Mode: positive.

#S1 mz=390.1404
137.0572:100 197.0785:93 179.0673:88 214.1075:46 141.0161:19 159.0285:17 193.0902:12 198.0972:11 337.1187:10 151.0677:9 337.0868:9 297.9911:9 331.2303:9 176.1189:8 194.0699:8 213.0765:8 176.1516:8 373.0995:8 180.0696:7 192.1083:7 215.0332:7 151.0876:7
The ion is C16H24NO10+. Observed at 133 s.
Annotated peaks: 137.0572: C8H9O2+; 141.0161: C6H5O4+; 159.0285: C6H7O5+; 179.0673: C10H11O3+; 197.0785: C10H13O4+; 198.0972: C6H16NO6+; 214.1075: C10H16NO4+; 337.0868: C16H17O8+ (loss of 2 H2O + NH3)

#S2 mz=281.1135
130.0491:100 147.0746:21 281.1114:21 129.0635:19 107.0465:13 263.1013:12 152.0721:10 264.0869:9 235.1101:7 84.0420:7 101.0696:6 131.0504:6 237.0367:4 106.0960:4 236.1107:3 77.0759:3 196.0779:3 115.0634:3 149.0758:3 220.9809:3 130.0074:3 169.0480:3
Likely formula C13H16N2O5 ([M+H]+, ion C13H17N2O5+). Likely class: Carboxylic acids and derivatives. Observed at 54 s.
Structure candidates for C13H16N2O5 [M+H]+, most likely first: NC(=O)CCC(NC(=O)Cc1ccc(O)cc1)C(=O)O (in silico) 21%; 3-hydroxyphenylacetoylglutamine, NC(=O)CCC(NC(=O)Cc1cccc(O)c1)C(=O)O 8%; something else 71%
Annotated peaks: 84.0420: C4H6NO+; 101.0696: C4H9N2O+; 129.0635: C5H9N2O2+; 130.0491: C5H8NO3+; 147.0746: C5H11N2O3+; 263.1013: C13H15N2O4+ (loss of H2O); 264.0869: C13H14NO5+ (loss of NH3); 281.1114: precursor

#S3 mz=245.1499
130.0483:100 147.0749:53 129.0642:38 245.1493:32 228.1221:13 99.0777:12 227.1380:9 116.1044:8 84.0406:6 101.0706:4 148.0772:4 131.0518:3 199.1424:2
C11H20N2O4, [M+H]+, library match (level 2). SMILES CCCCCC(=O)NC(CCC(N)=O)C(=O)O. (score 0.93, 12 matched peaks). Observed at 144 s.
Annotated peaks: 101.0706: C4H9N2O+; 129.0642: C5H9N2O2+; 130.0483: C5H8NO3+ from *C(CCC(N)=O)C(=O)O; 147.0749: C5H11N2O3+ from *NC(CCC(N)=O)C(=O)O; 199.1424: C10H19N2O2+ (loss of CH2O2); 227.1380: C11H19N2O3+ (loss of H2O); 228.1221: C11H18NO4+ (loss of NH3); 245.1493: precursor

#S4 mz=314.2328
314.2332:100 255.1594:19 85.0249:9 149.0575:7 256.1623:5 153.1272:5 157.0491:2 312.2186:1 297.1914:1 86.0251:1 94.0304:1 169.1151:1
The ion is C17H32NO4+. Likely class: Fatty Acyls. Observed at 201 s.
Annotated peaks: 149.0575: C9H9O2+; 153.1272: C10H17O+; 157.0491: C7H9O4+; 255.1594: C14H23O4+ (loss of C3H9N); 314.2332: precursor

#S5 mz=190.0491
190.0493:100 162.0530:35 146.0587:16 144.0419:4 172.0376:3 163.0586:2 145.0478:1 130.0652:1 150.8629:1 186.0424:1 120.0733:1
Likely formula C10H7NO3 ([M+H]+, ion C10H8NO3+). Likely class: Quinolines and derivatives. Observed at 119 s.
Annotated peaks: 144.0419: C9H6NO+ (loss of CH2O2); 146.0587: C9H8NO+ (loss of CO2); 162.0530: C9H8NO2+ (loss of CO); 172.0376: C10H6NO2+ (loss of H2O); 190.0493: precursor

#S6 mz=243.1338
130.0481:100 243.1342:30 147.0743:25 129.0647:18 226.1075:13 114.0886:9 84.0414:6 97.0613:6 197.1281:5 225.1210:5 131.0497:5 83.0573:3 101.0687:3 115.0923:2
Likely formula C11H18N2O4 ([M+H]+, ion C11H19N2O4+). Likely class: Carboxylic acids and derivatives. Observed at 136 s.
Annotated peaks: 129.0647: C5H9N2O2+; 130.0481: C5H8NO3+; 147.0743: C5H11N2O3+ (loss of C6H8O); 197.1281: C10H17N2O2+ (loss of CH2O2); 225.1210: C11H17N2O3+ (loss of H2O); 226.1075: C11H16NO4+ (loss of NH3); 243.1342: precursor

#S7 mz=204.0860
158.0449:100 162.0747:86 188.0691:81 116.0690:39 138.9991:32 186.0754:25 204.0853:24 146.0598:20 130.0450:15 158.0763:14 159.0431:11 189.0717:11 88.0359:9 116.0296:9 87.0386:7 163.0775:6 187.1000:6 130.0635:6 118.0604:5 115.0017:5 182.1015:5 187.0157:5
Likely formula C8H13NO5 ([M+H]+, ion C8H14NO5+). Likely class: Carboxylic acids and derivatives. Observed at 78 s.
Structure candidates for C8H13NO5 [M+H]+, most likely first: 2-acetamido-4-ethoxy-4-oxobutanoic acid, CCOC(=O)CC(NC(C)=O)C(=O)O (in silico) 12%; something else 88%
Annotated peaks: 115.0017: C4H3O4+ (loss of C4H11NO); 116.0690: C5H10NO2+ (loss of C3H4O3); 158.0449: C6H8NO4+ (loss of C2H6O); 162.0747: C6H12NO4+ (loss of C2H2O); 186.0754: C8H12NO4+ (loss of H2O); 204.0853: precursor

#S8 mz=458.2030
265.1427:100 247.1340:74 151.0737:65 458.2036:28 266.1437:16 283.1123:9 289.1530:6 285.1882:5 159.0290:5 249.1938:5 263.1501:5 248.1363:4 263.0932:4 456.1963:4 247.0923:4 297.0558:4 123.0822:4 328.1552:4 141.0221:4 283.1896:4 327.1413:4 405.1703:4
The ion is C21H32NO10+. Likely class: Organooxygen compounds. Observed at 172 s.
Annotated peaks: 151.0737: C9H11O2+; 159.0290: C6H7O5+; 247.0923: C14H15O4+; 265.1427: C15H21O4+; 297.0558: C13H13O8+

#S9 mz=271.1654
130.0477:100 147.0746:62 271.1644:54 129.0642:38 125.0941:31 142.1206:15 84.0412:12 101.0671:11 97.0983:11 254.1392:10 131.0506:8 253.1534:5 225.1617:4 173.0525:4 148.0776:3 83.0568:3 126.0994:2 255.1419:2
Lipid FA 8:1 amide of glutamine (C13H22N2O4, [M+H]+), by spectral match. Double-bond position and branching are not determined. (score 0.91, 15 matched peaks). Observed at 167 s.
Annotated peaks: 125.0941: C8H13O+; 129.0642: C5H9N2O2+; 130.0477: C5H8NO3+; 142.1206: C8H16NO+; 147.0746: C5H11N2O3+; 253.1534: C13H21N2O3+ (loss of H2O); 254.1392: C13H20NO4+ (loss of NH3); 271.1644: precursor

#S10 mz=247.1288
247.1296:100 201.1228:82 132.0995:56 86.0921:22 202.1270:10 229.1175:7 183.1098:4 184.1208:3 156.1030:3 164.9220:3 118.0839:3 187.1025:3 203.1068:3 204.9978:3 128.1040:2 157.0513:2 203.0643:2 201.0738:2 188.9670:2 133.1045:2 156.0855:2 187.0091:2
Likely formula C10H18N2O5 ([M+H]+, ion C10H19N2O5+). Observed at 62 s.
Structure candidates for C10H18N2O5 [M+H]+, most likely first: beta-Aspartylleucine, CC(C)CC(NC(=O)CC(N)C(=O)O)C(=O)O 17%; beta-Asp-Ile, CCC(C)C(NC(=O)CC(N)C(=O)O)C(=O)O 11%; Asp-Ile, CCC(C)C(NC(=O)C(N)CC(=O)O)C(=O)O 6%; aspartylleucine, CC(C)CC(NC(=O)C(N)CC(=O)O)C(=O)O 4%; something else 62%
Annotated peaks: 132.0995: C6H14NO2+; 183.1098: C9H15N2O2+ (loss of CH2O2 + H2O); 201.1228: C9H17N2O3+ (loss of CH2O2); 229.1175: C10H17N2O4+ (loss of H2O); 247.1296: precursor

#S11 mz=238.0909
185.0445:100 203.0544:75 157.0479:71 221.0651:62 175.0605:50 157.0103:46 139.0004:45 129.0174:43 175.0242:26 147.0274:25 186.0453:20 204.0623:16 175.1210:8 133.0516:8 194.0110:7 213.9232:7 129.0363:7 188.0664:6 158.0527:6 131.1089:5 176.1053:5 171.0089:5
Likely formula C8H12O7 ([M+NH4]+, ion C8H16NO7+). Observed at 75 s.
Annotated peaks: 129.0174: C5H5O4+; 147.0274: C5H7O5+ (loss of C3H9NO2); 157.0103: C6H5O5+ (loss of C2H11NO2); 157.0479: C7H9O4+ (loss of CH7NO3); 175.0242: C6H7O6+ (loss of C2H9NO); 175.0605: C7H11O5+ (loss of CH5NO2); 185.0445: C8H9O5+ (loss of 2 H2O + NH3); 203.0544: C8H11O6+ (loss of H2O + NH3); 221.0651: C8H13O7+ (loss of NH3)

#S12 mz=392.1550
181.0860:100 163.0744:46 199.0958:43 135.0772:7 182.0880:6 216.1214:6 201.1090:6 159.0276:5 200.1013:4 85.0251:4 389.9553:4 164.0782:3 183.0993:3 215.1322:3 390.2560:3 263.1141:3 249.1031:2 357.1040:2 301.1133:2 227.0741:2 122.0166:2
Likely formula C16H22O10 ([M+NH4]+, ion C16H26NO10+). Observed at 156 s.
Structure candidates for C16H22O10 [M+NH4]+, most likely first: CC(=CC1C(C(=O)OC2OC(C(=O)O)C(O)C(O)C2O)C1(C)C)C(=O)O 13%; something else 87%
Annotated peaks: 159.0276: C6H7O5+; 163.0744: C10H11O2+; 181.0860: C10H13O3+; 199.0958: C10H15O4+; 201.1090: C10H17O4+; 216.1214: C10H18NO4+

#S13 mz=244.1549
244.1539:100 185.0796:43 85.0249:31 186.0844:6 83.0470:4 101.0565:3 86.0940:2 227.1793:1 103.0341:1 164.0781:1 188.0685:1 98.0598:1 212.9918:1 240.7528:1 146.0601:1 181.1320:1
The ion is C12H22NO4+. Observed at 118 s.
Annotated peaks: 83.0470: C5H7O+; 185.0796: C9H13O4+ (loss of C3H9N); 244.1539: precursor

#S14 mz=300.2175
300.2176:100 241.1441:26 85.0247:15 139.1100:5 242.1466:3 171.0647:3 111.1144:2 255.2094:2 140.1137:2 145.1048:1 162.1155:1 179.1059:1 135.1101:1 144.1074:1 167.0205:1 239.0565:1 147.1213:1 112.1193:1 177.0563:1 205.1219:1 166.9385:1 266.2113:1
The ion is C16H30NO4+. Likely class: Fatty Acyls. Observed at 183 s.
Annotated peaks: 111.1144: C8H15+; 139.1100: C9H15O+; 171.0647: C8H11O4+; 241.1441: C13H21O4+ (loss of C3H9N); 300.2176: precursor

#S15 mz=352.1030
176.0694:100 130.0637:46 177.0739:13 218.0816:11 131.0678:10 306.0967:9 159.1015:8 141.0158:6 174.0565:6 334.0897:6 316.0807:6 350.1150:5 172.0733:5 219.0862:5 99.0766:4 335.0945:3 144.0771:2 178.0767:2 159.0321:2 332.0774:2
Tentative composition C16H18NO8+. This ion alone may not settle the call. Observed at 149 s.
Annotated peaks: 130.0637: C9H8N+; 141.0158: C6H5O4+; 172.0733: C11H10NO+; 176.0694: C10H10NO2+; 218.0816: C12H12NO3+; 306.0967: C15H16NO6+ (loss of CH2O2); 316.0807: C16H14NO6+ (loss of 2 H2O); 334.0897: C16H16NO7+ (loss of H2O)

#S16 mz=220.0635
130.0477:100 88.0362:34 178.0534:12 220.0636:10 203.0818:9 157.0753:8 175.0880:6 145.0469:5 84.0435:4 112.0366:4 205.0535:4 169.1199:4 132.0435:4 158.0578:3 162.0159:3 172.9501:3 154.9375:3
Likely formula C8H13NO4S ([M+H]+, ion C8H14NO4S+). Observed at 29 s.
Structure candidates for C8H13NO4S [M+H]+, most likely first: N-acetyl-S-(1Z)-propenyl-cysteine-sulfoxide, CC=CS(=O)CC(NC(C)=O)C(=O)O 19%; something else 81%
Annotated peaks: 84.0435: C4H6NO+; 130.0477: C5H8NO3+ (loss of C3H6OS); 145.0469: C6H9O4+ (loss of C2H5NS); 178.0534: C6H12NO3S+ (loss of C2H2O); 220.0636: precursor

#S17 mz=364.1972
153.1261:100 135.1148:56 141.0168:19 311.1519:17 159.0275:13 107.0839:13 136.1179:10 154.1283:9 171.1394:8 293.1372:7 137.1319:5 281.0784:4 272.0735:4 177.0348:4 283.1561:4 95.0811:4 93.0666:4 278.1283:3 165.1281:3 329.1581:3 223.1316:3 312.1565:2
Likely formula C16H26O8 ([M+NH4]+, ion C16H30NO8+). Likely class: Organooxygen compounds. Observed at 168 s.
Annotated peaks: 107.0839: C8H11+; 135.1148: C10H15+; 137.1319: C10H17+; 141.0168: C6H5O4+; 153.1261: C10H17O+; 159.0275: C6H7O5+; 293.1372: C16H21O5+ (loss of H9NO3)

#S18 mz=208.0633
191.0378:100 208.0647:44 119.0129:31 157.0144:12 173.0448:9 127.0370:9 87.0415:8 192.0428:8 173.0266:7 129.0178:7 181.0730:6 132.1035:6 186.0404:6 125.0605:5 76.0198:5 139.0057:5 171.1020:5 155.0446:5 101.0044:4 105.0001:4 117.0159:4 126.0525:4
The ion is C7H14NO4S+. Likely class: Carboxylic acids and derivatives. Observed at 23 s.
Annotated peaks: 76.0198: C2H6NS+; 101.0044: C4H5OS+; 105.0001: C3H5O2S+; 117.0159: C4H5O4+ (loss of C3H9NS); 125.0605: C7H9O2+ (loss of H5NO2S); 127.0370: C6H7O3+ (loss of CH7NOS); 129.0178: C5H5O4+ (loss of C2H9NS); 139.0057: C3H7O4S+ (loss of C4H7N); 173.0266: C7H9O3S+ (loss of H2O + NH3); 191.0378: C7H11O4S+ (loss of NH3); 208.0647: precursor

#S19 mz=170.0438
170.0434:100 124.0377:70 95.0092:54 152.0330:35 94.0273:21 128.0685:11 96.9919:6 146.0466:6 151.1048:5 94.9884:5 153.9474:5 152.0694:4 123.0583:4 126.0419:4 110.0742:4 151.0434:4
N-(2-furoyl)glycine, O=C(O)CNC(=O)c1ccco1; C7H7NO4, [M+H]+. No standard was run. Observed at 45 s.
Structure candidates for C7H7NO4 [M+H]+, most likely first: N-(2-furoyl)glycine, O=C(O)CNC(=O)c1ccco1 95%; something else 5%
Annotated peaks: 94.0273: C5H4NO+ (loss of C2H4O3); 96.9919: C4HO3+ (loss of C3H7NO); 124.0377: C6H6NO2+ (loss of CH2O2); 152.0330: C7H6NO3+ (loss of H2O); 170.0434: precursor

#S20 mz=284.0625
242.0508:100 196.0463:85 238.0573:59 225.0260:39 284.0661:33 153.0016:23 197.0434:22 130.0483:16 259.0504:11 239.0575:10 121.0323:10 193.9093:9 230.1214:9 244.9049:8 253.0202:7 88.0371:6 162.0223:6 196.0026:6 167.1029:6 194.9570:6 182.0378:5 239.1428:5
Likely formula C9H17NO5S2 ([M+H]+, ion C9H18NO5S2+). Likely class: Carboxylic acids and derivatives. Observed at 83 s.
Structure candidates for C9H17NO5S2 [M+H]+, most likely first: 2-acetamido-3-(2-ethylsulfonylethylsulfanyl)propanoic acid, CCS(=O)(=O)CCSCC(NC(C)=O)C(=O)O 51%; CC(=O)NC(CSCCCS(C)(=O)=O)C(=O)O (in silico) 3%; something else 46%
Annotated peaks: 88.0371: C3H6NO2+; 121.0323: C4H9O2S+; 130.0483: C5H8NO3+; 153.0016: C4H9O2S2+; 162.0223: C5H8NO3S+; 196.0463: C6H14NO2S2+ (loss of C3H4O3); 238.0573: C8H16NO3S2+ (loss of CH2O2); 242.0508: C7H16NO4S2+ (loss of C2H2O); 253.0202: C8H13O5S2+ (loss of CH5N)

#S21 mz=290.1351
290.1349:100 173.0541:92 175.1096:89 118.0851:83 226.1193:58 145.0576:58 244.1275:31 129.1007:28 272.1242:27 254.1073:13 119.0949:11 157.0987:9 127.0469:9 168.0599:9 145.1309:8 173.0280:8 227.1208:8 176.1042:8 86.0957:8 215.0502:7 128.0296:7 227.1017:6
Likely formula C11H19N3O6 ([M+H]+, ion C11H20N3O6+). Observed at 31 s.
Structure candidates for C11H19N3O6 [M+H]+, most likely first: Asp-Gly-Val, CC(C)C(NC(=O)CNC(=O)C(N)CC(=O)O)C(=O)O 49%; something else 51%
Annotated peaks: 86.0957: C5H12N+; 118.0851: C5H12NO2+; 129.1007: C6H13N2O+; 145.1309: C7H17N2O+; 168.0599: C3H10N3O5+; 173.0541: C6H9N2O4+; 226.1193: C10H16N3O3+ (loss of CH2O2 + H2O); 227.1017: C10H15N2O4+ (loss of CH5NO2); 244.1275: C10H18N3O4+ (loss of CH2O2); 272.1242: C11H18N3O5+ (loss of H2O); 290.1349: precursor

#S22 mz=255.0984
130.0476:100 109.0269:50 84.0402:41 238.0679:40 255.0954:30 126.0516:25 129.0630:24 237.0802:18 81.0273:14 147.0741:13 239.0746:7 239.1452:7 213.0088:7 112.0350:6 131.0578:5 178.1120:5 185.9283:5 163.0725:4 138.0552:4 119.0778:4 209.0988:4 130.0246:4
The ion is C11H15N2O5+. Observed at 55 s.
Annotated peaks: 109.0269: C6H5O2+; 130.0476: C5H8NO3+; 131.0578: C8H7N2+; 138.0552: C7H8NO2+; 147.0741: C5H11N2O3+; 163.0725: C10H11O2+ (loss of CH4N2O3); 238.0679: C11H12NO5+ (loss of NH3); 255.0954: precursor

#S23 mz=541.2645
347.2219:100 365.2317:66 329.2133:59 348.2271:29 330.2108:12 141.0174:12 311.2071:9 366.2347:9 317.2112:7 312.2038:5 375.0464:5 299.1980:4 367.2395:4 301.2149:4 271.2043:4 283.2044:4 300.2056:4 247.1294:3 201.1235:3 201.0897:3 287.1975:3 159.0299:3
Likely formula C27H40O11 ([M+H]+, ion C27H41O11+). Likely class: Steroids and steroid derivatives. Observed at 184 s.
Structure candidates for C27H40O11 [M+H]+, most likely first: CC12CCC(OC3OC(C(=O)O)C(O)C(O)C3O)CC1CCC1C2C(=O)CC2(C)C1CCC2(O)C(=O)CO 39%; CC12CCC(O)CC1CCC1C2C(=O)CC2(C)C1CCC2(O)C(=O)COC1OC(C(=O)O)C(O)C(O)C1O 25%; something else 36%
Annotated peaks: 141.0174: C6H5O4+; 271.2043: C19H27O+; 299.1980: C20H27O2+; 301.2149: C20H29O2+; 311.2071: C14H31O7+; 317.2112: C20H29O3+; 347.2219: C21H31O4+; 365.2317: C21H33O5+

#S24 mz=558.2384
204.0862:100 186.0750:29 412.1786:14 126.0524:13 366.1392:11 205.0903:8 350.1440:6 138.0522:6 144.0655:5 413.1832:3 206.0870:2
Likely formula C22H39NO15 ([M+H]+, ion C22H40NO15+). Likely class: Organooxygen compounds. Observed at 42 s.
Annotated peaks: 126.0524: C6H8NO2+; 144.0655: C6H10NO3+; 186.0750: C8H12NO4+; 204.0862: C8H14NO5+; 350.1440: C14H24NO9+; 366.1392: C14H24NO10+; 412.1786: C16H30NO11+

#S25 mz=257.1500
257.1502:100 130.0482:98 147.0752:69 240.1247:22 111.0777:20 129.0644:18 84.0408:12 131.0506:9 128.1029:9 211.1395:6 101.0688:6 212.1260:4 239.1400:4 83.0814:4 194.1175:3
Likely formula C12H20N2O4 ([M+H]+, ion C12H21N2O4+). Likely class: Carboxylic acids and derivatives. Observed at 152 s.
Structure candidates for C12H20N2O4 [M+H]+, most likely first: N(2)-[(2E)-3-methylhex-2-enoyl]-glutamine, CCCC(C)=CC(=O)NC(CCC(N)=O)C(=O)O 30%; 5-amino-2-(hept-2-enoylamino)-5-oxopentanoic acid, CCCCC=CC(=O)NC(CCC(N)=O)C(=O)O (in silico) 5%; something else 65%
Annotated peaks: 101.0688: C4H9N2O+; 129.0644: C5H9N2O2+; 130.0482: C5H8NO3+; 147.0752: C5H11N2O3+; 257.1502: precursor

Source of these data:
Source: Homo sapiens
Mass spectrometer: maXis
Material: urine
Clinical group: healthy
Study: DrugMetabolism
Keywords: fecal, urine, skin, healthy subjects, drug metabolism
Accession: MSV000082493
